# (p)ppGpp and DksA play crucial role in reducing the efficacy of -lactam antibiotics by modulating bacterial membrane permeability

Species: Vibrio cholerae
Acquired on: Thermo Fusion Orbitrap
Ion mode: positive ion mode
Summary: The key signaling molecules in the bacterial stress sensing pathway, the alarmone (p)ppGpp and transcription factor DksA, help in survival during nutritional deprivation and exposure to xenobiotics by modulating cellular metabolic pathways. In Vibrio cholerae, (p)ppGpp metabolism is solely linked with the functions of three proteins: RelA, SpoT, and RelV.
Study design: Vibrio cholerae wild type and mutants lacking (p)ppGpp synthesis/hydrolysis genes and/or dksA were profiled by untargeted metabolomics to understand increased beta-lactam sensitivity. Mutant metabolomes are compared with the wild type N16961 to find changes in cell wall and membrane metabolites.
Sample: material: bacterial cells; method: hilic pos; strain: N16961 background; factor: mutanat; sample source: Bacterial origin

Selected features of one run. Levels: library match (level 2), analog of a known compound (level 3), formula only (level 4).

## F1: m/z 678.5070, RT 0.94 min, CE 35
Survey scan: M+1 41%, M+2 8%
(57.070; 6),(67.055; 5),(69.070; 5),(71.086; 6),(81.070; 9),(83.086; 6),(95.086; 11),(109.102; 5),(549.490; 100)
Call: The ion is C36H73NO8P+. Likely class: Glycerophospholipids.

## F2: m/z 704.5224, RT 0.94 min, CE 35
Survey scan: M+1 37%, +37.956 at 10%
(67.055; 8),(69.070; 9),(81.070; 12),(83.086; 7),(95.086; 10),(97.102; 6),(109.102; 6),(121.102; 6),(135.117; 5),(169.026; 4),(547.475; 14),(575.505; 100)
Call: The ion is C38H75NO8P+. Likely class: Glycerophospholipids.

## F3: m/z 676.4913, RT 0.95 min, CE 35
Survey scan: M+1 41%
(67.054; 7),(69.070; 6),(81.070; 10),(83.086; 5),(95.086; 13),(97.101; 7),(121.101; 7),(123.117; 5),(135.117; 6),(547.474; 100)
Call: The ion is C36H71NO8P+.

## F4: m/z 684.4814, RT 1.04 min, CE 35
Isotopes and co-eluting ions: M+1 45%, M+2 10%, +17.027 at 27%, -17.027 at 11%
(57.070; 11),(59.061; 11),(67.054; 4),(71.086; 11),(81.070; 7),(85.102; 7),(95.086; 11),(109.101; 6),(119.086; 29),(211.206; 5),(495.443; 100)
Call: Level 3: PG 28:0 | C34H67O10P | [M+NH4]+.

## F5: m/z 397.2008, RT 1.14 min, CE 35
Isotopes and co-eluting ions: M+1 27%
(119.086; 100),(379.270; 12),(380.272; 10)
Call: The ion is C24H29O5+.
Candidates for C24H30O6 [M+H-H2O]+, with the chance of each: Dimethyldibenzylidene sorbitol, Cc1ccc(C2OC3COC(c4ccc(C)c(C)c4)OC3C(C(O)CO)O2)cc1C (21%); Cc1ccc(C)c(C2OC3COC(c4cc(C)ccc4C)OC3C(C(O)CO)O2)c1 (7%); other (72%)

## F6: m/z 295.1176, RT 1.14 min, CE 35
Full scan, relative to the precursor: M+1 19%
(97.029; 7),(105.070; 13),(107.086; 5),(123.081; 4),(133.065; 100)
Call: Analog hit: Glucopyranose, 1-O-[(2E)-3-(2-hydroxyphenyl)-1-oxo-2-propen-1-yl]- | O=C(C=Cc1ccccc1O)OC1OC(CO)C(O)C(O)C1O | [M+H-H2O]+ | delta -13.9793 | +H2 -O. Ion formula C15H19O6+. The formula is firmer than the structure.

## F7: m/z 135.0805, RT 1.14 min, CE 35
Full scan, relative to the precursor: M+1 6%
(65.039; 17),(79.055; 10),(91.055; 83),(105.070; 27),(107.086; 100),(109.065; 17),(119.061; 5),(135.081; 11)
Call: The ion is C9H11O+. Likely class: Benzene and substituted derivatives.

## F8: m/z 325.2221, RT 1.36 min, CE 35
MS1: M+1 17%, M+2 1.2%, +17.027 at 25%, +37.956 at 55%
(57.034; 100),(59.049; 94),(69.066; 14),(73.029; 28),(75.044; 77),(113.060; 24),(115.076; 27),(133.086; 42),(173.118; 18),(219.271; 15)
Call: C15H33O7+; most likely C15H32O7 as [M+H]+. No structure assigned.
Candidates for C15H32O7 [M+H]+, with the chance of each: CC(O)COCC(COCC(C)OCC(C)O)OCC(C)O (12%); CC(O)COC(C)COCC(O)COC(C)COC(C)CO (5%); other (83%)

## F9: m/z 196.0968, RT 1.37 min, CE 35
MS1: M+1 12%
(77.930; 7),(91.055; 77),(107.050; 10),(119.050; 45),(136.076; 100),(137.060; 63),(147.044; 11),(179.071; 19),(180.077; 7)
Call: Level 2: Tyrosine methyl ester | C10H13NO3 | [M+H]+ | COC(=O)C(N)Cc1ccc(O)cc1

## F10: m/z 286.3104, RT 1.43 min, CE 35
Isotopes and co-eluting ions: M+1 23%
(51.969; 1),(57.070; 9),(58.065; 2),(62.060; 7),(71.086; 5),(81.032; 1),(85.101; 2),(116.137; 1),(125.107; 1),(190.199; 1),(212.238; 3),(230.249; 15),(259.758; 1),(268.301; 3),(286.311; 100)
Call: C18H40NO+; most likely C18H39NO as [M+H]+. No structure assigned.

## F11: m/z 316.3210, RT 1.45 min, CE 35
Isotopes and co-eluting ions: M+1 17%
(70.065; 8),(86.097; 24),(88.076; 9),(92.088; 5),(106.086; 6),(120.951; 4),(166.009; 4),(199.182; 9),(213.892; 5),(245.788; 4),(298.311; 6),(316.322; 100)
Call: The ion is C19H42NO2+.

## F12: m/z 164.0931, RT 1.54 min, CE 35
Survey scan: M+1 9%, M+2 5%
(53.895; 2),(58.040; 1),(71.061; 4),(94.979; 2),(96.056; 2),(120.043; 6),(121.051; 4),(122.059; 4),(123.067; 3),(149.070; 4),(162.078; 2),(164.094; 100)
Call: Neutral formula C7H9N5 ([M+H]+); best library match 6-dimethylaminopurine, SMILES CN(C)c1ncnc2nc[nH]c12.

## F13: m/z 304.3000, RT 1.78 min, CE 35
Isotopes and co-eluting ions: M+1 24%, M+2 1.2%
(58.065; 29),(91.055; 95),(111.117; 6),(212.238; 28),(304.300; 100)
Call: The ion is C21H38N+. Likely class: Benzene and substituted derivatives.

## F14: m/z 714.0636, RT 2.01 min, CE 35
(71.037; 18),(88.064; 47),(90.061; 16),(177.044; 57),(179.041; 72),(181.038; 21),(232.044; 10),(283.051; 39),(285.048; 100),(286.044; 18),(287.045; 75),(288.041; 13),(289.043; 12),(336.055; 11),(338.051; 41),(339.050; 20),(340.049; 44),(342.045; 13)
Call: No annotation.

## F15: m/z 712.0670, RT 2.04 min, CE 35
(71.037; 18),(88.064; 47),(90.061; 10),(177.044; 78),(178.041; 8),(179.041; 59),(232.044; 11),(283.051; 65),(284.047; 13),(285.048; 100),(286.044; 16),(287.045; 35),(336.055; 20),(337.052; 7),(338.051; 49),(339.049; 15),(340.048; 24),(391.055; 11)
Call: Not annotated.

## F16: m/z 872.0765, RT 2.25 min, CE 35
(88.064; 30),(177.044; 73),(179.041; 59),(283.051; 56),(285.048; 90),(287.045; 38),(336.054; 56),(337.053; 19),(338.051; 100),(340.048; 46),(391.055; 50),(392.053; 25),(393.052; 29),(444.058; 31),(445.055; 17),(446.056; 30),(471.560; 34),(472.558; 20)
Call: Unknown.

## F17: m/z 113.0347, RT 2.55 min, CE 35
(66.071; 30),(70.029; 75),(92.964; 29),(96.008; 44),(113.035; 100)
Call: C4H5N2O2+; most likely C4H4N2O2 as [M+H]+. No structure assigned.
Candidates for C4H4N2O2 [M+H]+, with the chance of each: Uracil, O=c1cc[nH]c(=O)[nH]1 (48%); other (52%)

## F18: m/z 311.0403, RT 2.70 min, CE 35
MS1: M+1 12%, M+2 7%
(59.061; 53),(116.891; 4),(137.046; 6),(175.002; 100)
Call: The ion is C10H8KN8O2+. Another ion of the same compound would help confirm this.

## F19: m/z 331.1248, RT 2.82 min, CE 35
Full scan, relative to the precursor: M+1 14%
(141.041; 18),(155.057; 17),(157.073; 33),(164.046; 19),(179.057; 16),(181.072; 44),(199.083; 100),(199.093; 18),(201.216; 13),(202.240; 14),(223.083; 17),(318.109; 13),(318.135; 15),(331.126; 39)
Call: C12H19N4O7+; most likely C12H18N4O7 as [M+H]+. No structure assigned.

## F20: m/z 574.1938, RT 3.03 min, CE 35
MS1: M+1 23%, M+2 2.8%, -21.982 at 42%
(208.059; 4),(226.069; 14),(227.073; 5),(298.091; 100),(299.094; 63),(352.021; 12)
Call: Not annotated.

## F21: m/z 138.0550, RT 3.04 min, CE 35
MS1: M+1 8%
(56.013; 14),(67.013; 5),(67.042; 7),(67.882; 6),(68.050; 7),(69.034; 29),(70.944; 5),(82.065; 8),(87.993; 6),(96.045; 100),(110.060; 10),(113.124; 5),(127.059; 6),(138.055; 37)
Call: The ion is C7H8NO2+. Possibly formed in the source.

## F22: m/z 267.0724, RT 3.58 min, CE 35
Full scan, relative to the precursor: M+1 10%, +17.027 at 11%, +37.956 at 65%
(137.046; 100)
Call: C10H11N4O5+; most likely C10H10N4O5 as [M+H]+. No structure assigned.
Candidates for C10H10N4O5 [M+H]+, with the chance of each: O=CC(CO)OC(C=O)n1cnc2c(=O)[nH]cnc21 (45%); other (55%)

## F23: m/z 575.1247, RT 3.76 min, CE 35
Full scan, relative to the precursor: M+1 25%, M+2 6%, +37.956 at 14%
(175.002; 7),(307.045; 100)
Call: The ion is C20H24KN8O10+. Another ion of the same compound would help confirm this.

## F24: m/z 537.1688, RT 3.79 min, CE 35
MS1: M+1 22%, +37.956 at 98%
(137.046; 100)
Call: The ion is C20H25N8O10+. Likely class: Purine nucleosides.
Candidates for C10H12N4O5 [2M+H]+, with the chance of each: Inosine, O=c1nc[nH]c2c1ncn2C1OC(CO)C(O)C1O (30%); Allopurinol riboside, OCC1OC(n2ncc3c(O)ncnc32)C(O)C1O (5%); other (65%)

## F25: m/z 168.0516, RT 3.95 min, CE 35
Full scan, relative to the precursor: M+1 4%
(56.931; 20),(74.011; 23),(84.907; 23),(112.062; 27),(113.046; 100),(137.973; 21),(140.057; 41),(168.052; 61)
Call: The ion is C5H6N5O2+.

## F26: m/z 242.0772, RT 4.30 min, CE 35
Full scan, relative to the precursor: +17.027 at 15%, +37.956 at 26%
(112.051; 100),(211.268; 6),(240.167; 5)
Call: The ion is C9H12N3O5+.

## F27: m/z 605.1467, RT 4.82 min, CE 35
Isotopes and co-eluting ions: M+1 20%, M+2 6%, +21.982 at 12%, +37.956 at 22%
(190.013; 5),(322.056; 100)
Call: The ion is C20H26KN10O10+. Another ion of the same compound would help confirm this.

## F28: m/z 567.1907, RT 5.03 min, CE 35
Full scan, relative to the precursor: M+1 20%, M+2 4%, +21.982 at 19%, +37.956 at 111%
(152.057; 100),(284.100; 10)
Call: The ion is C20H27N10O10+.
Candidates for C10H13N5O5 [2M+H]+, with the chance of each: Guanosine, Nc1nc2c(ncn2C2OC(CO)C(O)C2O)c(=O)[nH]1 (30%); Crotonoside, Nc1nc(O)nc2c1ncn2C1OC(CO)C(O)C1O (3%); other (67%)

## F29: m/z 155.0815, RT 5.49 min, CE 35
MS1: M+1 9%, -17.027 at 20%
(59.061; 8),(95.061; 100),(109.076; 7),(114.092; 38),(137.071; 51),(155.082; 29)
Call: C7H11N2O2+; most likely C7H10N2O2 as [M+H]+. No structure assigned.
Candidates for C7H10N2O2 [M+H]+, with the chance of each: 3-(1-methylimidazol-4-yl)propanoic acid, Cn1cnc(CCC(=O)O)c1 (7%); 3-(5-methyl-1H-imidazol-4-yl)propanoic acid, Cc1[nH]cnc1CCC(=O)O (6%); other (87%)
